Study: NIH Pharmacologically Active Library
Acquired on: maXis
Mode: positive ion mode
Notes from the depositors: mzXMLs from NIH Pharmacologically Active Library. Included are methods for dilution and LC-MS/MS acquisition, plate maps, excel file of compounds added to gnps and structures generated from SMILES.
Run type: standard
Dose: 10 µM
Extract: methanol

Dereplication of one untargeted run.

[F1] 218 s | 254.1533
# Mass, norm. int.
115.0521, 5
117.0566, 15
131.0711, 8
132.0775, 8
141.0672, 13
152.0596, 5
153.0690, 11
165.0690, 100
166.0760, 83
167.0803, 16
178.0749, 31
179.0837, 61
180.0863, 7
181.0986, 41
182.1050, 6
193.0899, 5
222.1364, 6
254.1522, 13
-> [M+H]+ of C17H19NO: nefopam, CN1CCOC(c2ccccc2)c2ccccc2C1.
Fragment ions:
  254.1522 precursor
  181.0986 C14H13+ loss of C3H7NO
  179.0837 C14H11+ loss of C3H9NO
  165.0690 C13H9+ loss of C4H11NO
  153.0690 C12H9+ loss of C5H11NO
  115.0521 C9H7+ loss of C8H13NO
Candidates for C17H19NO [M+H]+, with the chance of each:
  nefopam, CN1CCOC(c2ccccc2)c2ccccc2C1: 0.99
  not listed: 0.01

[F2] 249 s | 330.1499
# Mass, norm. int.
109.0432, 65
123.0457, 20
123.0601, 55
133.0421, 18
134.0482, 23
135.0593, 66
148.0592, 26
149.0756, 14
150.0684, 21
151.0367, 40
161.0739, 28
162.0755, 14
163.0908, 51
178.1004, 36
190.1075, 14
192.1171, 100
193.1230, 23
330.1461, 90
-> [M+H]+ of C19H20FNO3: Paroxetine, Fc1ccc(C2CCNCC2COc2ccc3c(c2)OCO3)cc1. Likely class: Piperidines.
Fragment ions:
  330.1461 precursor
  192.1171 C12H15FN+ loss of C7H6O3
  178.1004 C11H13FN+ loss of C8H8O3
  163.0908 C11H12F+ loss of C8H9NO3
  161.0739 C11H10F+ loss of C8H11NO3
  151.0367 C8H7O3+ loss of C11H14FN
  149.0756 C10H10F+ loss of C9H11NO3
  135.0593 C9H8F+ loss of C10H13NO3
  123.0601 C8H8F+
  123.0457 C4H8FO3+
  109.0432 C7H6F+ fluorobenzyl
Candidates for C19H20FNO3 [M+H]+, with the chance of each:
  Paroxetine, Fc1ccc(C2CCNCC2COc2ccc3c(c2)OCO3)cc1: 0.93
  not listed: 0.07

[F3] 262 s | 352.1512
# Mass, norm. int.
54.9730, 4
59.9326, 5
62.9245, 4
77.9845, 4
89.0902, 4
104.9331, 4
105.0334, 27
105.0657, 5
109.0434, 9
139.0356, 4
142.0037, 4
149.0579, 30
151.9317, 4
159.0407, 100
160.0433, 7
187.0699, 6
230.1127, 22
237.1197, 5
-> [M+H]+ of C19H20F3NO2: benfluorex, CC(Cc1cccc(C(F)(F)F)c1)NCCOC(=O)c1ccccc1, or an isomer much like it. Likely class: Benzene and substituted derivatives.
Fragment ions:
  230.1127 C12H15F3N+ loss of C7H6O2
  159.0407 C8H6F3+ loss of C11H15NO2
  109.0434 C7H6F+

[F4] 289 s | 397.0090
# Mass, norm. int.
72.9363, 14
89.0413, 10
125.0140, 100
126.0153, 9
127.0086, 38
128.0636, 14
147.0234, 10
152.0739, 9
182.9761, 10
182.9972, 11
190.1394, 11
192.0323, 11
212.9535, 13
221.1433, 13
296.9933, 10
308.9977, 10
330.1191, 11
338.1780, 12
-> [M+H]+ of C18H15Cl3N2S: Sulconazole, Clc1ccc(CSC(Cn2ccnc2)c2ccc(Cl)cc2Cl)cc1. Likely class: Benzene and substituted derivatives.
Fragment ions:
  192.0323 C8H12Cl2N+
  125.0140 C7H6Cl+ chlorobenzyl
  89.0413 C4H9S+
Candidates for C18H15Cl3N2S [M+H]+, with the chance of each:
  Sulconazole, Clc1ccc(CSC(Cn2ccnc2)c2ccc(Cl)cc2Cl)cc1: 1.00
  not listed: 0.00

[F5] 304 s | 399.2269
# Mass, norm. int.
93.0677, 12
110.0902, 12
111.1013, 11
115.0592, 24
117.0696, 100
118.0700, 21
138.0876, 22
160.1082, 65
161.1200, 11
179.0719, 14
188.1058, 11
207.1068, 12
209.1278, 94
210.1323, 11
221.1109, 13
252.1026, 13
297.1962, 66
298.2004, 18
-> Composition C23H31N2O4+; not identified further. Likely class: Carboxylic acids and derivatives.
Fragment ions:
  297.1962 C19H25N2O+ loss of C4H6O3
  252.1026 C16H14NO2+ loss of C7H17NO2
  209.1278 C11H17N2O2+ loss of C12H14O2
  188.1058 C12H14NO+
  117.0696 C9H9+
Candidates, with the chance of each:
  ramipril, CCOC(=O)C(CCc1ccccc1)NC(C)C(=O)N1C(C(=O)O)CC2CCCC21 as [M+H-H2O]+: 0.30
  ramipril dioxopiperazine, CCOC(=O)C(CCc1ccccc1)N1C(=O)C2CC3CCCC3N2C(=O)C1C as [M+H]+: 0.24
  Zabicipril, CCOC(=O)C(CCc1ccccc1)NC(C)C(=O)N1C2CCC(CC2)C1C(=O)O as [M+H-H2O]+: 0.05
  not listed: 0.41

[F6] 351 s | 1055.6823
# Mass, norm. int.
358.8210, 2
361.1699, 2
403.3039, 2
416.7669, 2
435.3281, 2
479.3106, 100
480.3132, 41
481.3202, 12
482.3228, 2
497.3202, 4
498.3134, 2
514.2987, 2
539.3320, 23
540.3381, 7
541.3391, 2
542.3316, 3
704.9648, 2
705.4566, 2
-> Composition C62H96NaO12+; not identified further.
Fragment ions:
  481.3202 C27H45O7+
Candidates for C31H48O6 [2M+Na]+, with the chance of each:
  Fusidic acid, CC(=O)OC1CC2(C)C(CC(O)C3C4(C)CCC(O)C(C)C4CCC32C)C1=C(CCC=C(C)C)C(=O)O: 0.30
  CC(=O)OC1C=C2C(=O)CC3C(C(OC(C)=O)CC4(C)C(C(C)CCCC(C)(C)O)CCC34)C2(C)CC1: 0.04
  CC(=O)OC1CC(C)C(O)(CCC2=CC(=O)OC2)C2(C)C(O)CCC(C)(C3CCC4(CCCC4)CC3)C12: 0.04
  CC(=O)OC(C)(C)CCCC(C)C1CCC2C3C(=O)C=C4CC(O)(OC(C)=O)CCC4(C)C3CCC12C: 0.04
  not listed: 0.58

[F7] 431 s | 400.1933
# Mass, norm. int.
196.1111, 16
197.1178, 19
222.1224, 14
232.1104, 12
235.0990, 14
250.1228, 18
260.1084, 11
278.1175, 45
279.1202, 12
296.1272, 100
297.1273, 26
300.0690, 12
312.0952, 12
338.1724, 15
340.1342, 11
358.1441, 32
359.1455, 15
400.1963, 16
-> [M+H]+ of C23H29NO3S: CCCOC(=O)c1c(-c2ccccc2)nc(CC)c(C(=O)SCC)c1CCC. Likely class: Pyridines and derivatives.
Fragment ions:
  400.1963 precursor
  358.1441 C20H24NO3S+ loss of C3H6
  340.1342 C20H22NO2S+ loss of C3H8O
  338.1724 C21H24NO3+ loss of C2H6S
  300.0690 C16H14NO3S+ loss of C7H16
  297.1273 C19H21OS+ loss of C4H9NO2
  260.1084 C15H18NOS+ loss of C8H12O2
  232.1104 C17H14N+ loss of C6H16O3S
  197.1178 C11H17O3+
  196.1111 C14H14N+
Candidates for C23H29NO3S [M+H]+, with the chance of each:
  CCCOC(=O)c1c(-c2ccccc2)nc(CC)c(C(=O)SCC)c1CCC: 1.00
  not listed: 0.00
